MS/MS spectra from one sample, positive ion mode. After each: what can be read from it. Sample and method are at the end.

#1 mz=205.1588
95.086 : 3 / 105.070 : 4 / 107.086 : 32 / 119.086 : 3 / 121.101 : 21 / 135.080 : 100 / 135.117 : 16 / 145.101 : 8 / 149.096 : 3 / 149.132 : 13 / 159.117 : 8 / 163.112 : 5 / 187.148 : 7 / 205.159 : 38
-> Composition C14H21O+; not identified further. RT 630 s.
Fragment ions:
  107.086 = C8H11+ loss of C6H10O
  135.117 = C10H15+ loss of C4H6O
  149.132 = C11H17+ loss of C3H4O
  159.117 = C12H15+ loss of C2H6O
  163.112 = C11H15O+ loss of C3H6
  187.148 = C14H19+ loss of H2O
  205.159 = C14H21O+ precursor

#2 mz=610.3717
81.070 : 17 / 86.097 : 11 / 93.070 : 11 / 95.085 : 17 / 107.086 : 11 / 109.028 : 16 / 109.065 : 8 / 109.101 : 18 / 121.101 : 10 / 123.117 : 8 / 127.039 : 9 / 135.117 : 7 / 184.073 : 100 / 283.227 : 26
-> Composition C29H57NO10P+; not identified further. Likely class: Glycerophospholipids. RT 623 s.
Fragment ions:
  81.070 = C6H9+
  86.097 = C5H12N+
  93.070 = C7H9+
  95.085 = C7H11+
  107.086 = C8H11+
  109.028 = C6H5O2+
  109.065 = C7H9O+
  109.101 = C8H13+
  123.117 = C9H15+
  127.039 = C6H7O3+
  135.117 = C10H15+
  184.073 = C5H15NO4P+
  283.227 = C17H31O3+

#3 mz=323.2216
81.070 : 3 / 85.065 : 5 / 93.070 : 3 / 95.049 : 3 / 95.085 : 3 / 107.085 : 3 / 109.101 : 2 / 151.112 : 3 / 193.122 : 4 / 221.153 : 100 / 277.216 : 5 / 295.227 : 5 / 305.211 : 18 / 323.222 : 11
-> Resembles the [M+H]+ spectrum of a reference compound (CC(C(=O)O)=C1CCC2(C)CCC(O)C(C)C2C1=O, m/z 267.1591); the precursor differs by +C4H8. Formula C19H30O4, [M+H]+. Treat the relationship as a lead only. RT 620 s.
Fragment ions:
  81.070 = C6H9+
  93.070 = C7H9+
  95.085 = C7H11+
  107.085 = C8H11+
  109.101 = C8H13+
  221.153 = C14H21O2+
  277.216 = C18H29O2+ loss of CH2O2
  305.211 = C19H29O3+ loss of H2O
  323.222 = C19H31O4+ precursor

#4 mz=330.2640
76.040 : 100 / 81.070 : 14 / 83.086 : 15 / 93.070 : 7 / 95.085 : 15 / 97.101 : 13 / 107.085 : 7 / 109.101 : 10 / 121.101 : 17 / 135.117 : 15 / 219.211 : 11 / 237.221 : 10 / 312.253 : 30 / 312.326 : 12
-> [M+H]+ of C18H35NO4. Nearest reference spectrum 3-hydroxyhexadecanoyl glycine, CCCCCCCCCCCCCC(O)CC(=O)NCC(=O)O; the fit is partial, so an isomer is as likely. Branching and double-bond position are not determined by this spectrum. Belongs to Organic acids and derivatives / Carboxylic acids and derivatives. RT 628 s.
Fragment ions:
  76.040 = C2H6NO2+
  81.070 = C6H9+
  83.086 = C6H11+
  93.070 = C7H9+
  95.085 = C7H11+
  97.101 = C7H13+
  107.085 = C8H11+
  109.101 = C8H13+
  135.117 = C10H15+
  219.211 = C16H27+
  237.221 = C16H29O+ loss of C2H7NO3
  312.253 = C18H34NO3+ loss of H2O

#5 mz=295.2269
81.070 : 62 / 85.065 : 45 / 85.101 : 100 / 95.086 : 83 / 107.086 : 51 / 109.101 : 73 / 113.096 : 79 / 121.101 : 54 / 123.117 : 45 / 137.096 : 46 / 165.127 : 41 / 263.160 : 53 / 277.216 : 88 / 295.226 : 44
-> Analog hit: FA 18:2 | [M+H-H2O]+ | delta +31.9898 | +O2. That gives C18H31O3+. The formula is firmer than the structure. RT 632 s.
Fragment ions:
  81.070 = C6H9+
  85.065 = C5H9O+
  85.101 = C6H13+
  95.086 = C7H11+
  107.086 = C8H11+
  109.101 = C8H13+
  113.096 = C7H13O+
  123.117 = C9H15+
  137.096 = C9H13O+
  277.216 = C18H29O2+ loss of H2O
  295.226 = C18H31O3+ precursor

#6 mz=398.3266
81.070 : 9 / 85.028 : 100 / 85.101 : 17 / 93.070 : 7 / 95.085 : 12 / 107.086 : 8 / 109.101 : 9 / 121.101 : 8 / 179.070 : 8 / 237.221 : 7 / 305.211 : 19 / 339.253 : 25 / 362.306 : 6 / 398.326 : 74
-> Level 3: CAR 16:1 | C23H43NO4 | [M+H]+. RT 608 s.
Fragment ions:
  81.070 = C6H9+
  85.028 = C4H5O2+
  85.101 = C6H13+
  93.070 = C7H9+
  95.085 = C7H11+
  107.086 = C8H11+
  109.101 = C8H13+
  179.070 = C10H11O3+
  237.221 = C16H29O+
  339.253 = C20H35O4+ loss of C3H9N
  362.306 = C23H40NO2+ loss of 2 H2O
  398.326 = C23H44NO4+ precursor

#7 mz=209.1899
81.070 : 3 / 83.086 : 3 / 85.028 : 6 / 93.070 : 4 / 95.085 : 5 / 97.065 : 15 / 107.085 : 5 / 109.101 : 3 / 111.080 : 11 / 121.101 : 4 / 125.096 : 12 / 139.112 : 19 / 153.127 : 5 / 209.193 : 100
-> No annotation. RT 638 s.

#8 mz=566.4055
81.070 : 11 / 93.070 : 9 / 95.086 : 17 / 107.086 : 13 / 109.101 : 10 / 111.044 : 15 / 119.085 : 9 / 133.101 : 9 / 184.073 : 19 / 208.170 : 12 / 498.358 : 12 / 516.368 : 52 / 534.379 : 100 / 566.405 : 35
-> Composition C32H56NO7+; not identified further. RT 619 s.
Fragment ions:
  81.070 = C6H9+
  93.070 = C7H9+
  95.086 = C7H11+
  107.086 = C8H11+
  109.101 = C8H13+
  111.044 = C6H7O2+
  119.085 = C9H11+
  184.073 = C9H12O4+•
  208.170 = C13H22NO+
  498.358 = C31H48NO4+ loss of CH8O3
  516.368 = C31H50NO5+ loss of CH6O2
  534.379 = C31H52NO6+ loss of CH4O
  566.405 = C32H56NO7+ precursor

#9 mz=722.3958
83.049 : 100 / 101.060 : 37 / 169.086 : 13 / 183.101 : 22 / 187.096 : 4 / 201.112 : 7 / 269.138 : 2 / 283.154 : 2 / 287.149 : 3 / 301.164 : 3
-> Ion C34H60NO15+, likely [M+NH4]+ of C34H56O15; structure open. Likely class: Carboxylic acids and derivatives. RT 613 s.
Fragment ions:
  83.049 = C5H7O+
  101.060 = C5H9O2+
  169.086 = C9H13O3+
  183.101 = C10H15O3+
  187.096 = C9H15O4+
  201.112 = C10H17O4+

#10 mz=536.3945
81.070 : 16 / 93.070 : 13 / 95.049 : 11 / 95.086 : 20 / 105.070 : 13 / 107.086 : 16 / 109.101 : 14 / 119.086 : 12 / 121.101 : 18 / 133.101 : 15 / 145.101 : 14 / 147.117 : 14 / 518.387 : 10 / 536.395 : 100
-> Composition C31H54NO6+; not identified further. RT 621 s.
Fragment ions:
  81.070 = C6H9+
  93.070 = C7H9+
  95.049 = C6H7O+
  95.086 = C7H11+
  105.070 = C8H9+
  107.086 = C8H11+
  109.101 = C8H13+
  119.086 = C9H11+
  147.117 = C11H15+
  536.395 = C31H54NO6+ precursor

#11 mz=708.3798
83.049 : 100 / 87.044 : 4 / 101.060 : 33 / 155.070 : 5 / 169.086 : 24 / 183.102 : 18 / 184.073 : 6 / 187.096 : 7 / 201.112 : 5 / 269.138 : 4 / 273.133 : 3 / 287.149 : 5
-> Ion C33H58NO15+, likely [M+NH4]+ of C33H54O15; structure open. Likely class: Carboxylic acids and derivatives. RT 606 s.
Fragment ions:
  83.049 = C5H7O+
  101.060 = C5H9O2+
  155.070 = C8H11O3+
  169.086 = C9H13O3+
  183.102 = C10H15O3+
  187.096 = C9H15O4+
  201.112 = C10H17O4+
  287.149 = C14H23O6+

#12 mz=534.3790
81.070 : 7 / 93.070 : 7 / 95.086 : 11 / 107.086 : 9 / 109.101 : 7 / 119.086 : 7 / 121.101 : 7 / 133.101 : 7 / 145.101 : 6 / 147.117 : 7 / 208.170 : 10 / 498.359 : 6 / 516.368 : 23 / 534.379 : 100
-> Composition C31H52NO6+; not identified further. RT 632 s.
Fragment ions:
  81.070 = C6H9+
  93.070 = C7H9+
  95.086 = C7H11+
  107.086 = C8H11+
  109.101 = C8H13+
  119.086 = C9H11+
  147.117 = C11H15+
  208.170 = C13H22NO+
  498.359 = C31H48NO4+ loss of 2 H2O
  516.368 = C31H50NO5+ loss of H2O
  534.379 = C31H52NO6+ precursor

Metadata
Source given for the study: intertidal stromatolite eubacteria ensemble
Instrument: Q Exactive
Site: S7
Material: pool water (dissolved organic matter)
Setting: stromatolite barrage pool
Method: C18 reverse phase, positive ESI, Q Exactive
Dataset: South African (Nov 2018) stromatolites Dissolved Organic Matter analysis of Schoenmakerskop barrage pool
